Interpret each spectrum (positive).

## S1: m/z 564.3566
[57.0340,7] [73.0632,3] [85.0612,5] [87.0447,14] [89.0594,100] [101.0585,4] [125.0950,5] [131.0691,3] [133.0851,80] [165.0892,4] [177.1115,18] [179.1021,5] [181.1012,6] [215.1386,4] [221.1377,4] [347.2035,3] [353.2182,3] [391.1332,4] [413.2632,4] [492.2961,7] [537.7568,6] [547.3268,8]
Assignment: Formula C24H50O13, ion [M+NH4]+. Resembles dodecaethylene glycol (OCCOCCOCCOCCOCCOCCOCCOCCOCCOCCOCCOCCO) but not peak for peak; possibly an isomer. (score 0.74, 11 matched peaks). RT 9.1 min.
Peaks: 73.0632: C4H9O+; 87.0447: C4H7O2+; 89.0594: C4H9O2+; 131.0691: C6H11O3+; 133.0851: C6H13O3+; 177.1115: C8H17O4+; 221.1377: C10H21O5+

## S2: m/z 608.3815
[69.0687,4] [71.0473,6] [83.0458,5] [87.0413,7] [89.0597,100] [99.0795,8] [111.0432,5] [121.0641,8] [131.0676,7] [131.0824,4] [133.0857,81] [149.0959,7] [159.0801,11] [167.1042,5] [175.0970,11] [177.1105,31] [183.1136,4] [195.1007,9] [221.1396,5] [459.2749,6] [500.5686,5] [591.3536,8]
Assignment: [M+NH4]+ of C26H54O14: HO-PEG13-OH, OCCOCCOCCOCCOCCOCCOCCOCCOCCOCCOCCOCCOCCO. (p = 0.91). RT 9.4 min.
Peaks: 71.0473: C4H7O+; 89.0597: C4H9O2+ (piece *CCOCCO); 99.0795: C6H11O+; 111.0432: C6H7O2+; 121.0641: C8H9O+; 133.0857: C6H13O3+ (piece *CCOCCOCCO); 149.0959: C10H13O+; 159.0801: C11H11O+; 167.1042: C10H15O2+; 175.0970: C8H15O4+; 177.1105: C8H17O4+ (piece *CCOCCOCCOCCO); 195.1007: C11H15O3+; 221.1396: C10H21O5+ (piece *CCOCCOCCOCCOCCO); 459.2749: C20H43O11+ (piece *OCCOCCOCCOCCOCCOCCOCCOCCOCCOCCO); 591.3536: C26H55O14+
Ranked candidates for C26H54O14 [M+NH4]+: HO-PEG13-OH, OCCOCCOCCOCCOCCOCCOCCOCCOCCOCCOCCOCCOCCO 91%; not listed 9%

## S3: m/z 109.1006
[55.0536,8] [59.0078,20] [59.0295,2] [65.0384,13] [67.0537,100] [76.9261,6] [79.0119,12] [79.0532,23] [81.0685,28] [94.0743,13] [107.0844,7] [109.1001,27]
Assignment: The ion is C8H13+. (p = 1.00). RT 9.5 min.
Peaks: 55.0536: C4H7+; 65.0384: C5H5+; 67.0537: C5H7+; 79.0532: C6H7+; 81.0685: C6H9+; 109.1001: C8H13+ (precursor)

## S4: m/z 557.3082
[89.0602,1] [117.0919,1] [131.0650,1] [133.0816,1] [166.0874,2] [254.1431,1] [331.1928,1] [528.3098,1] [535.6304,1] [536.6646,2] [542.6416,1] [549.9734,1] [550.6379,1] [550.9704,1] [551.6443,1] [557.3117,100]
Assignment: Unknown. RT 12.4 min.

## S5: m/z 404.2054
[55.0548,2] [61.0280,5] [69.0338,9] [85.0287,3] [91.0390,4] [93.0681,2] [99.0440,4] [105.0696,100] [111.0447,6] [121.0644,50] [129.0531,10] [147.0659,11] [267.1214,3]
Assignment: Ion C22H30NO6+, likely [M+NH4]+ of C22H26O6; structure open. (p = 0.98). RT 13.3 min.
Peaks: 61.0280: C2H5O2+; 69.0338: C4H5O+; 105.0696: C8H9+; 111.0447: C6H7O2+; 121.0644: C8H9O+; 129.0531: C6H9O3+; 147.0659: C6H11O4+
Ranked candidates for C22H26O6 [M+NH4]+: Cc1ccc(C2OC3COC(c4ccc(C)cc4)OC3C(C(O)CO)O2)cc1 38%; Cc1ccc(C2OCC(C(O)C(O)C3COC(c4ccc(C)cc4)O3)O2)cc1 9%; Cc1ccccc1C1OC2COC(c3ccccc3C)OC2C(C(O)CO)O1 4%; Cc1ccc(C2OCC(C3OC(c4ccc(C)cc4)OC3C(O)CO)O2)cc1 3%; not listed 46%

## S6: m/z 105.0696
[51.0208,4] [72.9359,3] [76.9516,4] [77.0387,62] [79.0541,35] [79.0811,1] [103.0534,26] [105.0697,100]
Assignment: The ion is C8H9+. (p = 1.00). RT 13.3 min.
Peaks: 51.0208: C4H3+; 77.0387: C6H5+; 79.0541: C6H7+; 105.0697: C8H9+ (precursor)

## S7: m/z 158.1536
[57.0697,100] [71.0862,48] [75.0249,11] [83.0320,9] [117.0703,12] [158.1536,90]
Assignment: The ion is C9H20NO+. (p = 0.92). RT 13.8 min.
Peaks: 57.0697: C4H9+; 71.0862: C5H11+; 158.1536: C9H20NO+ (precursor)

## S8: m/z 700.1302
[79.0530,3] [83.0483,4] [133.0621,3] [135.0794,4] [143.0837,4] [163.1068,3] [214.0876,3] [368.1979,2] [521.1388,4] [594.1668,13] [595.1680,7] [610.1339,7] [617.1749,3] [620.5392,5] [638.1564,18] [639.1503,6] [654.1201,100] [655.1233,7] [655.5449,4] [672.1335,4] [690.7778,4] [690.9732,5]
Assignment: No annotation. RT 13.8 min.

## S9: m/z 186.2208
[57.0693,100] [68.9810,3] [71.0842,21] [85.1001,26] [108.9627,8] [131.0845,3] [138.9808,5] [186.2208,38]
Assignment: The ion is C12H28N+. Class: Organonitrogen compounds. (p = 1.00). RT 14.0 min.
Peaks: 57.0693: C4H9+; 71.0842: C5H11+; 85.1001: C6H13+; 186.2208: C12H28N+ (precursor)

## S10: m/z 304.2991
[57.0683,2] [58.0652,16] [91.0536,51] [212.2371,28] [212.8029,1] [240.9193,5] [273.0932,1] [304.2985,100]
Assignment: Benzododecinium, CCCCCCCCCCCC[N+](C)(C)Cc1ccccc1 or a close isomer (C21H38N, [M]+). Class: Benzene and substituted derivatives. (p = 0.96). RT 14.4 min.
Peaks: 57.0683: C4H9+; 58.0652: C3H8N+; 91.0536: C7H7+; 212.2371: C14H30N+; 304.2985: C21H38N+ (precursor)
Ranked candidates for C21H38N [M]+: Benzododecinium, CCCCCCCCCCCC[N+](C)(C)Cc1ccccc1 96%; not listed 4%

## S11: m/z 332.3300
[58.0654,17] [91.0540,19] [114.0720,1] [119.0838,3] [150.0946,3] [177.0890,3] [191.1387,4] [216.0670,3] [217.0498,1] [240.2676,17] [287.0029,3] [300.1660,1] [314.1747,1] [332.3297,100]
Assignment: Benzyl-dimethyl-tetradecylammonium, CCCCCCCCCCCCCC[N+](C)(C)Cc1ccccc1 or a close isomer (C23H42N, [M]+). Class: Benzene and substituted derivatives. (p = 0.92). RT 15.7 min.
Peaks: 58.0654: C3H8N+; 91.0540: C7H7+; 119.0838: C9H11+; 240.2676: C16H34N+; 332.3297: C23H42N+ (precursor)
Ranked candidates for C23H42N [M]+: Benzyl-dimethyl-tetradecylammonium, CCCCCCCCCCCCCC[N+](C)(C)Cc1ccccc1 92%; not listed 8%

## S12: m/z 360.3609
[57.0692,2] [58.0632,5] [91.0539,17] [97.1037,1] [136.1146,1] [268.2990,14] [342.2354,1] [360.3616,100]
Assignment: Cetalkonium, CCCCCCCCCCCCCCCC[N+](C)(C)Cc1ccccc1 or a close isomer (C25H46N, [M]+). Class: Benzene and substituted derivatives. (p = 0.96). RT 16.1 min.
Peaks: 57.0692: C4H9+; 58.0632: C3H8N+; 91.0539: C7H7+; 268.2990: C18H38N+; 360.3616: C25H46N+ (precursor)
Ranked candidates for C25H46N [M]+: Cetalkonium, CCCCCCCCCCCCCCCC[N+](C)(C)Cc1ccccc1 96%; not listed 4%

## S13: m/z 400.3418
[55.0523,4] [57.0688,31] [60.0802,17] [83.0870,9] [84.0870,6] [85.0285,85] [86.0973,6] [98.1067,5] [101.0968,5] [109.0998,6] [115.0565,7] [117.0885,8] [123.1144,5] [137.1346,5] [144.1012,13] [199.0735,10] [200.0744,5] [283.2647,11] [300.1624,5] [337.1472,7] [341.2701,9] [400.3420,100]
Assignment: CAR 16:0, C23H45NO4, [M+H]+; acylcarnitine by its class-specific fragments. RT 16.1 min.
Peaks: 55.0523: C4H7+; 57.0688: C4H9+; 60.0802: C3H10N+; 83.0870: C6H11+; 85.0285: C4H5O2+; 86.0973: C5H12N+; 101.0968: C6H13O+; 109.0998: C8H13+; 144.1012: C7H14NO2+; 283.2647: C18H35O2+; 341.2701: C20H37O4+; 400.3420: C23H46NO4+ (precursor)

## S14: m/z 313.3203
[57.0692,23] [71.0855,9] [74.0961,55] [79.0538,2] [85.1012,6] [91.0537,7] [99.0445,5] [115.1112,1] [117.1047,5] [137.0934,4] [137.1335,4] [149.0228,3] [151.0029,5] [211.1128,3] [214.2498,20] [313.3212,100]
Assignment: Ion C19H41N2O+, likely [M+H]+ of C19H40N2O; structure open. Class: Organic carbonic acids and derivatives. (p = 0.96). RT 16.3 min.
Peaks: 57.0692: C4H9+; 71.0855: C5H11+; 74.0961: C4H12N+; 85.1012: C6H13+; 91.0537: C7H7+; 137.1335: C10H17+; 214.2498: C14H32N+; 313.3212: C19H41N2O+ (precursor)
Ranked candidates for C19H40N2O [M+H]+: 1-butyl-3-tetradecylurea, CCCCCCCCCCCCCCNC(=O)NCCCC 30%; not listed 70%

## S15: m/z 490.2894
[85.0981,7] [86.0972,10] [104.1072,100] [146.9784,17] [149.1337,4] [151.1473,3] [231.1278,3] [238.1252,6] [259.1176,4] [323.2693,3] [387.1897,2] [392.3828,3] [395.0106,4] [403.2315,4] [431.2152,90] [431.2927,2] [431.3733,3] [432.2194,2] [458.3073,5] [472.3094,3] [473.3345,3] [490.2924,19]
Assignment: Level 3: C22H46NO7P | [M+Na]+ | LPC 14:0 or isomer. Belongs to lysophosphatidylcholine. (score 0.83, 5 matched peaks). RT 16.7 min.
Peaks: 86.0972: C5H12N+; 104.1072: C5H14NO+; 387.1897: C17H33NaO6P+; 431.2152: C19H37NaO7P+; 490.2924: C22H46NNaO7P+ (precursor)

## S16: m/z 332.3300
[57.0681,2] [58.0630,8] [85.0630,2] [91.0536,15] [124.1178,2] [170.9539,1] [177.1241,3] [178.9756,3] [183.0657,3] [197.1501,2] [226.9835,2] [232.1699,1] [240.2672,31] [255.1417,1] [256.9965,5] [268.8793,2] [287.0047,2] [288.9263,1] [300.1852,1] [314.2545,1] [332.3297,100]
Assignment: Benzyl-dimethyl-tetradecylammonium, CCCCCCCCCCCCCC[N+](C)(C)Cc1ccccc1 or a close isomer (C23H42N, [M]+). Class: Benzene and substituted derivatives. (p = 0.99). RT 16.7 min.
Peaks: 57.0681: C4H9+; 91.0536: C7H7+; 240.2672: C16H34N+; 332.3297: C23H42N+ (precursor)
Ranked candidates for C23H42N [M]+: Benzyl-dimethyl-tetradecylammonium, CCCCCCCCCCCCCC[N+](C)(C)Cc1ccccc1 42%; not listed 58%

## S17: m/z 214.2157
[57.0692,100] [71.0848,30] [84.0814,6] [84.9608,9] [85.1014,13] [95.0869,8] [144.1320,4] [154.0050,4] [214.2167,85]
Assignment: The ion is C13H28NO+. (p = 1.00). RT 16.7 min.
Peaks: 57.0692: C4H9+; 71.0848: C5H11+; 84.0814: C5H10N+; 85.1014: C6H13+; 95.0869: C7H11+; 214.2167: C13H28NO+ (precursor)

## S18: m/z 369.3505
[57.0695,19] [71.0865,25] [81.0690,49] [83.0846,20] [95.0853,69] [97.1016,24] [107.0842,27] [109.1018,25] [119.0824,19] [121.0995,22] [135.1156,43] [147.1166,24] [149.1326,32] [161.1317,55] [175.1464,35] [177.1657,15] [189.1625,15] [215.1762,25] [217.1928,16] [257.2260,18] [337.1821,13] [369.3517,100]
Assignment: The ion is C27H45+. Class: Steroids and steroid derivatives. (p = 1.00). RT 16.8 min.
Peaks: 57.0695: C4H9+; 71.0865: C5H11+; 81.0690: C6H9+; 83.0846: C6H11+; 95.0853: C7H11+; 97.1016: C7H13+; 107.0842: C8H11+; 109.1018: C8H13+; 121.0995: C9H13+; 135.1156: C10H15+; 147.1166: C11H15+; 149.1326: C11H17+; 161.1317: C12H17+; 175.1464: C13H19+; 189.1625: C14H21+; 215.1762: C16H23+; 217.1928: C16H25+; 257.2260: C19H29+; 369.3517: C27H45+ (precursor)

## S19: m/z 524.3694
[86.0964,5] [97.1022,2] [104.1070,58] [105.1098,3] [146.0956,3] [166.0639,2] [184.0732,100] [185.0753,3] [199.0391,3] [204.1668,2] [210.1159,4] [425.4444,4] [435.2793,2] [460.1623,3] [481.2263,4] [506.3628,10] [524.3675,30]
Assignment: [M+H]+ of LPC 18:0, C26H54NO7P (rule-based lipid annotation). RT 16.8 min.
Peaks: 86.0964: C5H12N+; 104.1070: C5H14NO+; 506.3628: C26H53NO6P+; 524.3675: C26H55NO7P+ (precursor)

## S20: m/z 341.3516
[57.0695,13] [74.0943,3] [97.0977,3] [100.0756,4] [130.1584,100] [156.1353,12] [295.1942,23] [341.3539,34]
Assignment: Ion C21H45N2O+, likely [M+H]+ of C21H44N2O; structure open. Class: Organic carbonic acids and derivatives. (p = 0.97). RT 17.2 min.
Peaks: 57.0695: C4H9+; 130.1584: C8H20N+; 341.3539: C21H45N2O+ (precursor)
Ranked candidates for C21H44N2O [M+H]+: 1,1-dibutyl-3-dodecylurea, CCCCCCCCCCCCNC(=O)N(CCCC)CCCC 48%; not listed 52%

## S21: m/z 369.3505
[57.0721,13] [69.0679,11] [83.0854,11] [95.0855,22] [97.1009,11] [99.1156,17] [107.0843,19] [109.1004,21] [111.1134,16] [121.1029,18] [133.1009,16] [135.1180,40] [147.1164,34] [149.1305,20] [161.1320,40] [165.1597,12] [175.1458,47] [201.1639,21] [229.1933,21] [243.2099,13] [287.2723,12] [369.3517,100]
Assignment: The ion is C27H45+. Class: Steroids and steroid derivatives. (p = 1.00). RT 17.3 min.
Peaks: 69.0679: C5H9+; 83.0854: C6H11+; 95.0855: C7H11+; 97.1009: C7H13+; 99.1156: C7H15+; 107.0843: C8H11+; 109.1004: C8H13+; 133.1009: C10H13+; 135.1180: C10H15+; 147.1164: C11H15+; 149.1305: C11H17+; 161.1320: C12H17+; 175.1458: C13H19+; 201.1639: C15H21+; 229.1933: C17H25+; 243.2099: C18H27+; 287.2723: C21H35+; 369.3517: C27H45+ (precursor)

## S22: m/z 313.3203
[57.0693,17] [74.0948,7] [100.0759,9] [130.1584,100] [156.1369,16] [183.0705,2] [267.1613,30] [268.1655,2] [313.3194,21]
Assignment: Ion C19H41N2O+, likely [M+H]+ of C19H40N2O; structure open. (p = 0.96). RT 17.8 min.
Peaks: 57.0693: C4H9+; 74.0948: C4H12N+; 100.0759: C5H10NO+; 130.1584: C8H20N+; 156.1369: C9H18NO+; 313.3194: C19H41N2O+ (precursor)
Ranked candidates for C19H40N2O [M+H]+: 1,1-dibutyl-3-decylurea, CCCCCCCCCCNC(=O)N(CCCC)CCCC 28%; not listed 72%

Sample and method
Sample origin: Mus musculus
Acquired on: 6545 Q-TOF LC/MS
Run details: health: ARDS model; treatment: LPS-induced ARDS, no EV; material: bronchoalveolar lavage fluid; latitude and longitude as deposited: 40.00 N, 83.02 W; extract: chloroform-methanol-water (1:3:1)
Data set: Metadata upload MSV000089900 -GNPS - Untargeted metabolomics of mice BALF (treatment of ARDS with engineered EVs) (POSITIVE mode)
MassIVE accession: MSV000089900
